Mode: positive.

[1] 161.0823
Peak: 161.0825 / 100 [C8H9N4+ (precursor)], Peak: 120.0558 / 95 [C6H6N3+ (C2H3N lost)], Peak: 93.0449 / 59 [C5H5N2+ (C3H4N2 lost)], Peak: 96.0445 / 27, Peak: 68.0499 / 27 [C4H6N+ (C4H3N3 lost)], Peak: 121.0642 / 23 [C6H7N3+•], Peak: 95.0604 / 16 [C5H7N2+ (C3H2N2 lost)], Peak: 134.0711 / 16 [C7H8N3+ (HCN lost)], Peak: 119.0605 / 16 [C7H7N2+ (CH2N2 lost)], Peak: 79.0292 / 14 [C4H3N2+ (C4H6N2 lost)], Peak: 54.0345 / 14 [C3H4N+], Peak: 69.0450 / 5 [C3H5N2+ (C5H4N2 lost)], Peak: 92.0496 / 4 [C6H6N+ (C2H3N3 lost)], Peak: 67.0295 / 4 [C3H3N2+ (C5H6N2 lost)]
Interpretation: The ion is C8H9N4+. (p = 1.00). RT = 3 s

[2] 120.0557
Peak: 120.0557 / 100 [C6H6N3+ (precursor)], Peak: 79.0293 / 94 [C4H3N2+ (C2H3N lost)], Peak: 93.0446 / 34 [C5H5N2+ (HCN lost)], Peak: 91.0544 / 19, Peak: 103.0543 / 16, Peak: 81.0451 / 6 [C4H5N2+ (C2HN lost)], Peak: 68.0500 / 6, Peak: 93.0701 / 5, Peak: 52.0187 / 5 [C3H2N+ (C3H4N2 lost)], Peak: 101.0552 / 4
Interpretation: The ion is C6H6N3+. (p = 1.00). RT = 4 s

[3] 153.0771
Peak: 82.0527 / 100, Peak: 110.0713 / 90 [C5H8N3+ (HNCO lost)], Peak: 123.0792 / 52, Peak: 111.0797 / 14, Peak: 126.0421 / 5, Peak: 60.0448 / 4 [C2H6NO+ (C4H3N3 lost)], Peak: 84.0683 / 4, Peak: 57.0579 / 4, Peak: 94.0526 / 4, Peak: 83.0606 / 3, Peak: 69.0703 / 3, Peak: 83.0491 / 2, Peak: 111.0446 / 2, Peak: 116.8415 / 2
Interpretation: The ion is C6H9N4O+. (p = 0.99). RT = 7 s

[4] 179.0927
Peak: 137.0822 / 100 [C6H9N4+ (C2H2O lost)], Peak: 95.0602 / 30 [C5H7N2+ (C3H4N2O lost)], Peak: 179.0929 / 10 [C8H11N4O+ (precursor)], Peak: 73.0287 / 7, Peak: 161.0819 / 6 [C8H9N4+ (H2O lost)], Peak: 68.0498 / 5 [C4H6N+], Peak: 140.8474 / 5, Peak: 83.0202 / 4, Peak: 127.8266 / 4
Interpretation: The ion is C8H11N4O+. (p = 1.00). RT = 7 s

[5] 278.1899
Peak: 278.1898 / 100 [C20H24N+ (precursor)], Peak: 233.1331 / 35 [C18H17+ (C2H7N lost)], Peak: 91.0542 / 32 [C7H7+ benzyl/tropylium], Peak: 105.0699 / 27 [C8H9+], Peak: 117.0698 / 23 [C9H9+], Peak: 191.0854 / 13 [C15H11+ (C5H13N lost)], Peak: 155.0855 / 8 [C12H11+], Peak: 84.0808 / 7 [C5H10N+], Peak: 218.1089 / 6 [C17H14+•], Peak: 205.1016 / 4 [C16H13+ (*C=C1c2ccccc2CCc2ccccc21)], Peak: 234.1372 / 4, Peak: 80.9481 / 4, Peak: 58.0655 / 3 [C3H8N+ dimethyliminium], Peak: 179.0853 / 3 [C14H11+ (C6H13N lost)]
Interpretation: Amitriptyline, C20H23N, [M+H]+, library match (level 2). SMILES CN(C)CCC=C1c2ccccc2CCc2ccccc21 A positional isomer or stereoisomer could give the same spectrum. Belongs to Benzenoids / Dibenzocycloheptenes. RT = 132 s

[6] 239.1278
Peak: 163.0754 / 100 [C10H11O2+ (C3H8O2 lost)], Peak: 105.0334 / 88 [C7H5O+], Peak: 59.0495 / 83 [C3H7O+], Peak: 89.0597 / 34 [C4H9O2+], Peak: 123.0804 / 29 [C8H11O+], Peak: 133.0860 / 19 [C6H13O3+], Peak: 90.9766 / 18, Peak: 121.1009 / 8 [C9H13+], Peak: 73.0286 / 6 [C3H5O2+], Peak: 101.0592 / 6 [C5H9O2+], Peak: 221.1543 / 5, Peak: 81.0703 / 5 [C6H9+], Peak: 149.0602 / 4 [C9H9O2+ (C4H10O2 lost)], Peak: 79.0544 / 4 [C6H7+]
Interpretation: Likely formula C13H18O4 ([M+H]+, ion C13H19O4+). (p = 0.94). RT = 136 s.
Chance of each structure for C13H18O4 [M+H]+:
  2-[2-(2-methoxyethoxy)ethoxy]-1-phenylethanone, COCCOCCOCC(=O)c1ccccc1 14%
  1-(2-hydroxypropoxy)propan-2-yl benzoate, CC(O)COCC(C)OC(=O)c1ccccc1 9%
  other 77%

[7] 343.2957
Peak: 240.2322 / 100 [C15H30NO+], Peak: 95.0159 / 62, Peak: 325.2557 / 28, Peak: 95.0855 / 17 [C7H11+], Peak: 81.0701 / 14 [C6H9+], Peak: 57.0704 / 10 [C4H9+], Peak: 109.1012 / 10 [C8H13+], Peak: 83.0857 / 9 [C6H11+], Peak: 241.2354 / 8, Peak: 77.0054 / 8, Peak: 67.0544 / 8 [C5H7+], Peak: 69.0703 / 7 [C5H9+], Peak: 89.0598 / 6, Peak: 55.0548 / 5 [C4H7+]
Interpretation: The ion is C19H39N2O3+. Likely class: Carboxylic acids and derivatives. (p = 1.00). RT = 138 s

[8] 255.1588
Peak: 195.1379 / 100 [C12H19O2+ (C2H4O2 lost)], Peak: 109.1012 / 18 [C8H13+], Peak: 139.0757 / 11 [C8H11O2+], Peak: 149.1323 / 10 [C11H17+], Peak: 151.1482 / 9 [C11H19+], Peak: 255.1587 / 9 [C14H23O4+ (precursor)], Peak: 57.0703 / 9 [C4H9+], Peak: 167.1433 / 7 [C11H19O+ (C3H4O3 lost)], Peak: 95.0857 / 7 [C7H11+], Peak: 196.1410 / 6, Peak: 125.0958 / 5 [C8H13O+], Peak: 137.0961 / 5 [C9H13O+], Peak: 83.0856 / 4, Peak: 193.1588 / 4
Interpretation: Likely formula C14H22O4 ([M+H]+, ion C14H23O4+). (p = 0.91). RT = 139 s

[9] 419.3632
Peak: 384.3258 / 100 [C26H42NO+ (H2O + NH3 lost)], Peak: 105.0699 / 77 [C8H9+], Peak: 131.0854 / 38 [C10H11+], Peak: 117.0698 / 32 [C9H9+], Peak: 401.3545 / 23, Peak: 385.3287 / 13, Peak: 145.1008 / 12 [C11H13+], Peak: 355.2991 / 11 [C25H39O+ (CH8N2O lost)], Peak: 419.3650 / 9 [C26H47N2O2+ (precursor)], Peak: 122.0964 / 5 [C8H12N+], Peak: 143.0859 / 4 [C11H11+], Peak: 215.1806 / 4, Peak: 81.0698 / 4 [C6H9+], Peak: 106.0731 / 4
Interpretation: Likely formula C26H46N2O2 ([M+H]+, ion C26H47N2O2+). (p = 0.84). RT = 142 s

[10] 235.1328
Peak: 235.1328 / 100 [C14H19O3+ (precursor)], Peak: 57.0704 / 16 [C4H9+], Peak: 179.0703 / 14 [C10H11O3+ (C4H8 lost)], Peak: 217.1228 / 8 [C14H17O2+ (H2O lost)], Peak: 161.0596 / 7 [C10H9O2+ (C4H10O lost)], Peak: 193.0855 / 4 [C11H13O3+ (C3H6 lost)], Peak: 179.1064 / 3 [C11H15O2+ (C3H4O lost)], Peak: 180.0768 / 2, Peak: 207.1385 / 2 [C13H19O2+ (CO lost)], Peak: 151.0751 / 2 [C9H11O2+ (C5H8O lost)], Peak: 189.1272 / 2 [C13H17O+ (CH2O2 lost)], Peak: 101.0599 / 2 [C5H9O2+], Peak: 139.8321 / 2, Peak: 148.9097 / 1
Interpretation: The ion is C14H19O3+. (p = 1.00). RT = 145 s

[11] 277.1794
Peak: 165.0546 / 100 [C9H9O3+], Peak: 147.0440 / 69 [C9H7O2+], Peak: 221.1174 / 50 [C13H17O3+ (C4H8 lost)], Peak: 57.0703 / 48 [C4H9+], Peak: 203.1063 / 18 [C13H15O2+ (C4H10O lost)], Peak: 166.0583 / 7, Peak: 259.1704 / 6, Peak: 90.9766 / 5, Peak: 277.1786 / 4 [C17H25O3+ (precursor)], Peak: 148.0476 / 2, Peak: 222.1211 / 2, Peak: 71.0858 / 2, Peak: 58.0737 / 2, Peak: 89.0595 / 2
Interpretation: The ion is C17H25O3+. Likely class: Cinnamic acids and derivatives. (p = 1.00). RT = 148 s

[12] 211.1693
Peak: 211.1692 / 100 [C13H23O2+ (precursor)], Peak: 139.1117 / 65 [C9H15O+ (C4H8O lost)], Peak: 73.0649 / 57 [C4H9O+], Peak: 111.0805 / 49 [C7H11O+], Peak: 97.0648 / 40 [C6H9O+], Peak: 127.0753 / 40 [C7H11O2+ (C6H12 lost)], Peak: 99.0440 / 35 [C5H7O2+], Peak: 193.1590 / 31 [C13H21O+ (H2O lost)], Peak: 101.0961 / 31 [C6H13O+], Peak: 95.0855 / 23 [C7H11+], Peak: 83.0856 / 21 [C6H11+], Peak: 85.0284 / 13 [C4H5O2+], Peak: 83.0492 / 13 [C5H7O+], Peak: 55.0546 / 11 [C4H7+]
Interpretation: The ion is C13H23O2+. (p = 1.00). RT = 149 s

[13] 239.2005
Peak: 239.2005 / 100 [C15H27O2+ (precursor)], Peak: 167.1430 / 49 [C11H19O+ (C4H8O lost)], Peak: 97.0648 / 46 [C6H9O+], Peak: 73.0650 / 46 [C4H9O+], Peak: 139.1119 / 32 [C9H15O+], Peak: 101.0961 / 27 [C6H13O+], Peak: 89.0597 / 25, Peak: 221.1909 / 21 [C15H25O+ (H2O lost)], Peak: 129.9873 / 19, Peak: 83.0856 / 15 [C6H11+], Peak: 55.0548 / 15 [C4H7+], Peak: 95.0855 / 14 [C7H11+], Peak: 85.0284 / 13 [C4H5O2+], Peak: 127.0752 / 12 [C7H11O2+]
Interpretation: The ion is C15H27O2+. (p = 1.00). RT = 156 s

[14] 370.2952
Peak: 227.1279 / 100 [C12H19O4+], Peak: 121.0648 / 81 [C8H9O+], Peak: 165.0911 / 65 [C10H13O2+], Peak: 71.0858 / 53 [C5H11+], Peak: 89.0598 / 44, Peak: 85.1012 / 33 [C6H13+], Peak: 57.0704 / 21 [C4H9+], Peak: 133.0859 / 21, Peak: 136.0427 / 18, Peak: 90.9767 / 10, Peak: 228.1314 / 8, Peak: 80.9481 / 7, Peak: 93.0699 / 7 [C7H9+], Peak: 139.0752 / 7 [C8H11O2+]
Interpretation: Likely formula C21H36O4 ([M+NH4]+, ion C21H40NO4+). Likely class: Phenol ethers. (p = 0.98). RT = 157 s.
Chance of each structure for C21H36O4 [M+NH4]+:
  CCCCCCC(C)(C)c1ccc(OCCOCCOCCO)cc1 30%
  other 70%

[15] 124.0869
Peak: 124.0869 / 100 [C6H10N3+ (precursor)], Peak: 83.0605 / 5 [C4H7N2+ (C2H3N lost)], Peak: 84.0445 / 4, Peak: 107.0604 / 2 [C6H7N2+ (NH3 lost)], Peak: 82.0652 / 1 [C5H8N+ (CH2N2 lost)]
Interpretation: The ion is C6H10N3+. (p = 1.00). RT = 159 s

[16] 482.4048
Peak: 89.0597 / 100, Peak: 133.0859 / 58, Peak: 283.1746 / 27 [C12H27O7+], Peak: 57.0704 / 19 [C4H9+], Peak: 71.0858 / 18 [C5H11+], Peak: 177.1121 / 16, Peak: 85.1013 / 13 [C6H13+], Peak: 465.3777 / 12 [C25H53O7+ (NH3 lost)], Peak: 64.9777 / 5, Peak: 447.3468 / 4, Peak: 434.8871 / 3, Peak: 129.9870 / 3, Peak: 195.1219 / 3
Interpretation: Likely formula C25H52O7 ([M+NH4]+, ion C25H56NO7+). Likely class: Organooxygen compounds. (p = 0.98). RT = 162 s.
Chance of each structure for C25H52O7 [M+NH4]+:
  CCCCCCCCCCCCCOCCOCCOCCOCCOCCOCCO 30%
  CC(C)CCCCCCCCCCOCCOCCOCCOCCOCCOCCO 11%
  other 59%

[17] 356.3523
Peak: 338.3416 / 100 [C22H44NO+ (H2O lost)], Peak: 83.0857 / 40 [C6H11+], Peak: 69.0702 / 35 [C5H9+], Peak: 95.0856 / 34 [C7H11+], Peak: 97.1012 / 34 [C7H13+], Peak: 81.0702 / 30 [C6H9+], Peak: 57.0703 / 30 [C4H9+], Peak: 321.3136 / 30, Peak: 111.1167 / 21 [C8H15+], Peak: 303.3040 / 21 [C22H39+ (2 H2O + NH3 lost)], Peak: 135.1169 / 20 [C10H15+], Peak: 149.1324 / 18 [C11H17+], Peak: 85.1012 / 17 [C6H13+], Peak: 71.0859 / 16 [C5H11+]
Interpretation: The ion is C22H46NO2+. (p = 0.99). RT = 165 s

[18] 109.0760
Peak: 109.0761 / 100 [C6H9N2+ (precursor)], Peak: 82.0651 / 3 [C5H8N+ (HCN lost)], Peak: 69.0449 / 2 [C3H5N2+ (C3H4 lost)], Peak: 68.0499 / 2 [C4H6N+ (C2H3N lost)], Peak: 81.0447 / 2 [C4H5N2+ (C2H4 lost)], Peak: 83.0606 / 2 [C4H7N2+ (C2H2 lost)], Peak: 93.0447 / 1 [C5H5N2+ (CH4 lost)], Peak: 93.0573 / 1 [C6H7N+•], Peak: 92.0495 / 1 [C6H6N+ (NH3 lost)], Peak: 87.0041 / 1, Peak: 65.0388 / 1 [C5H5+ (CH4N2 lost)]
Interpretation: The ion is C6H9N2+. (p = 1.00). RT = 167 s

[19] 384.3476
Peak: 338.3413 / 100 [C22H44NO+ (CH2O2 lost)], Peak: 69.0702 / 32 [C5H9+], Peak: 83.0857 / 32 [C6H11+], Peak: 321.3155 / 31 [C22H41O+ (CH5NO2 lost)], Peak: 97.1014 / 29 [C7H13+], Peak: 135.1165 / 26 [C10H15+], Peak: 95.0855 / 24 [C7H11+], Peak: 57.0706 / 23 [C4H9+], Peak: 71.0857 / 21 [C5H11+], Peak: 81.0698 / 20 [C6H9+], Peak: 111.1168 / 19 [C8H15+], Peak: 100.0755 / 17 [C5H10NO+], Peak: 149.1326 / 15 [C11H17+], Peak: 121.1008 / 15 [C9H13+]
Interpretation: Likely formula C23H45NO3 ([M+H]+, ion C23H46NO3+). (p = 0.97). RT = 169 s

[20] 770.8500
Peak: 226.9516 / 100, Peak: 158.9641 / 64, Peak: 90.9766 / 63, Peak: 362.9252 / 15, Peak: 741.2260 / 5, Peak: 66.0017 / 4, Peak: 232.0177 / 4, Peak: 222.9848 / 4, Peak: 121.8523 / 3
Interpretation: No annotation. RT = 180 s

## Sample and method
Acquired on: Q Exactive
Run type: blank
Method: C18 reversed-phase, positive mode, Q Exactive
Study: SEED - Hyperbaric
